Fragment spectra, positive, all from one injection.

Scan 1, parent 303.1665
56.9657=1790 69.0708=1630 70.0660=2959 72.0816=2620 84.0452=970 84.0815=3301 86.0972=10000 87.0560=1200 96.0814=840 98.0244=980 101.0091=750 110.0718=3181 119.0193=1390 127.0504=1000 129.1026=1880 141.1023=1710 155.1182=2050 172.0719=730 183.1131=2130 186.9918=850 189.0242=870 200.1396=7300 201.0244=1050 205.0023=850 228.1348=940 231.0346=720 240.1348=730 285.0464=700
C12H23N4O5+; most likely C12H22N4O5 as [M+H]+. No structure assigned. Likely class: Polypeptides. Estimated probability 0.91. Energy setting: 27.5.
Fragment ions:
  m/z 240.1348 C11H18N3O3+ loss of CH5NO2
  m/z 228.1348 C10H18N3O3+ loss of C2H5NO2
  m/z 200.1396 C9H18N3O2+
  m/z 183.1131 C9H15N2O2+
  m/z 172.0719 C6H10N3O3+
  m/z 155.1182 C8H15N2O+
  m/z 141.1023 C7H13N2O+
  m/z 129.1026 C6H13N2O+
  m/z 127.0504 C5H7N2O2+
  m/z 110.0718 C5H8N3+
  m/z 98.0244 C4H4NO2+
  m/z 96.0814 C6H10N+
  m/z 87.0560 C3H7N2O+
  m/z 86.0972 C5H12N+
  m/z 84.0815 C5H10N+
  m/z 84.0452 C4H6NO+
  m/z 72.0816 C4H10N+
  m/z 70.0660 C4H8N+
  m/z 69.0708 C5H9+

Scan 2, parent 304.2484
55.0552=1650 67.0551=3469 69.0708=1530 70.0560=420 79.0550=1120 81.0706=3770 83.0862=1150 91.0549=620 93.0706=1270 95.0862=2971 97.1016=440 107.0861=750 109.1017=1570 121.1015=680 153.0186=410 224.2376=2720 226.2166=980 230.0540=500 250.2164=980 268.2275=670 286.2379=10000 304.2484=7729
C16H34NO4+; most likely C16H33NO4 as [M+H]+. No structure assigned. Estimated probability 0.92. Energy setting: 27.5.
Fragment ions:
  m/z 304.2484 C16H34NO4+ precursor
  m/z 286.2379 C16H32NO3+ loss of H2O
  m/z 268.2275 C16H30NO2+ loss of 2 H2O
  m/z 250.2164 C16H28NO+ loss of 3 H2O
  m/z 226.2166 C14H28NO+ loss of C2H6O3
  m/z 224.2376 C15H30N+ loss of CH4O4
  m/z 121.1015 C9H13+
  m/z 109.1017 C8H13+
  m/z 107.0861 C8H11+
  m/z 97.1016 C7H13+
  m/z 95.0862 C7H11+
  m/z 93.0706 C7H9+
  m/z 91.0549 C7H7+
  m/z 83.0862 C6H11+
  m/z 81.0706 C6H9+
  m/z 79.0550 C6H7+
  m/z 69.0708 C5H9+
  m/z 67.0551 C5H7+
  m/z 55.0552 C4H7+

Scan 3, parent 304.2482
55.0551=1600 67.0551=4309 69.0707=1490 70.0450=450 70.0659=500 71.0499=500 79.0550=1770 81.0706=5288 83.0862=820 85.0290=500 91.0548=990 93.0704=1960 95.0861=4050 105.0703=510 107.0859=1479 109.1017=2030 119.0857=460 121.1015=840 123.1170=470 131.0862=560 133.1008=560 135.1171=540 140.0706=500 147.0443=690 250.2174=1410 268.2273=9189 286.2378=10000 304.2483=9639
C16H34NO4+; most likely C16H33NO4 as [M+H]+. No structure assigned. Estimated probability 0.91. Energy setting: 27.5.
Fragment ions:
  m/z 304.2483 C16H34NO4+ precursor
  m/z 286.2378 C16H32NO3+ loss of H2O
  m/z 268.2273 C16H30NO2+ loss of 2 H2O
  m/z 250.2174 C16H28NO+ loss of 3 H2O
  m/z 140.0706 C7H10NO2+
  m/z 135.1171 C10H15+
  m/z 133.1008 C10H13+
  m/z 131.0862 C10H11+
  m/z 123.1170 C9H15+
  m/z 121.1015 C9H13+
  m/z 119.0857 C9H11+
  m/z 109.1017 C8H13+
  m/z 107.0859 C8H11+
  m/z 105.0703 C8H9+
  m/z 95.0861 C7H11+
  m/z 93.0704 C7H9+
  m/z 91.0548 C7H7+
  m/z 85.0290 C4H5O2+
  m/z 83.0862 C6H11+
  m/z 81.0706 C6H9+
  m/z 79.0550 C6H7+
  m/z 71.0499 C4H7O+
  m/z 70.0659 C4H8N+
  m/z 69.0707 C5H9+
  m/z 67.0551 C5H7+
  m/z 55.0551 C4H7+

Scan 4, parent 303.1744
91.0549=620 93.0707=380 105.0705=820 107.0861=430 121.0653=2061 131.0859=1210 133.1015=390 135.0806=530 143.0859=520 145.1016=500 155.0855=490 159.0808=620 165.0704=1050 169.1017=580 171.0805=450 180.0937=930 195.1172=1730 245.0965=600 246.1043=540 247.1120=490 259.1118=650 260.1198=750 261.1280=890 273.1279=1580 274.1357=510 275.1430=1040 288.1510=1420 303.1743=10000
Tentative composition C22H23O+. Estimated probability 0.61. Energy setting: 27.5.
Fragment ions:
  m/z 303.1743 C22H23O+ precursor
  m/z 288.1510 C21H20O+•
  m/z 275.1430 C20H19O+ loss of C2H4
  m/z 274.1357 C20H18O+•
  m/z 273.1279 C20H17O+ loss of C2H6
  m/z 261.1280 C19H17O+ loss of C3H6
  m/z 260.1198 C19H16O+•
  m/z 259.1118 C19H15O+ loss of C3H8
  m/z 247.1120 C18H15O+ loss of C4H8
  m/z 246.1043 C18H14O+•
  m/z 245.0965 C18H13O+ loss of C4H10
  m/z 195.1172 C15H15+
  m/z 180.0937 C14H12+•
  m/z 171.0805 C12H11O+
  m/z 169.1017 C13H13+
  m/z 165.0704 C13H9+
  m/z 159.0808 C11H11O+
  m/z 155.0855 C12H11+
  m/z 145.1016 C11H13+
  m/z 143.0859 C11H11+
  m/z 135.0806 C9H11O+
  m/z 133.1015 C10H13+
  m/z 131.0859 C10H11+
  m/z 121.0653 C8H9O+
  m/z 107.0861 C8H11+
  m/z 105.0705 C8H9+
  m/z 93.0707 C7H9+
  m/z 91.0549 C7H7+

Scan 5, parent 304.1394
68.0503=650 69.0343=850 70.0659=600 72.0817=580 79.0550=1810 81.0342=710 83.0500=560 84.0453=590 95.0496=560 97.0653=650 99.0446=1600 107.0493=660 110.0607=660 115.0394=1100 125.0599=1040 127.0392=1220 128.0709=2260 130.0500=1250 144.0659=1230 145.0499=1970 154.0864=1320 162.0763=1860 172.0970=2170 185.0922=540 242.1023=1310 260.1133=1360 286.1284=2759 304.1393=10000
The ion is C13H22NO7+. Estimated probability 0.97. Energy setting: 27.5.
Fragment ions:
  m/z 304.1393 C13H22NO7+ precursor
  m/z 286.1284 C13H20NO6+ loss of H2O
  m/z 260.1133 C11H18NO6+ loss of C2H4O
  m/z 242.1023 C11H16NO5+ loss of C2H6O2
  m/z 172.0970 C8H14NO3+
  m/z 162.0763 C6H12NO4+
  m/z 154.0864 C8H12NO2+
  m/z 145.0499 C6H9O4+
  m/z 144.0659 C6H10NO3+
  m/z 130.0500 C5H8NO3+
  m/z 128.0709 C6H10NO2+
  m/z 127.0392 C6H7O3+
  m/z 125.0599 C7H9O2+
  m/z 115.0394 C5H7O3+
  m/z 110.0607 C6H8NO+
  m/z 107.0493 C7H7O+
  m/z 99.0446 C5H7O2+
  m/z 97.0653 C6H9O+
  m/z 95.0496 C6H7O+
  m/z 84.0453 C4H6NO+
  m/z 83.0500 C5H7O+
  m/z 81.0342 C5H5O+
  m/z 79.0550 C6H7+
  m/z 72.0817 C4H10N+
  m/z 70.0659 C4H8N+
  m/z 69.0343 C4H5O+
  m/z 68.0503 C4H6N+

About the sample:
Organism listed for the study: Lycium chinense
MS platform: Q Exactive
Study: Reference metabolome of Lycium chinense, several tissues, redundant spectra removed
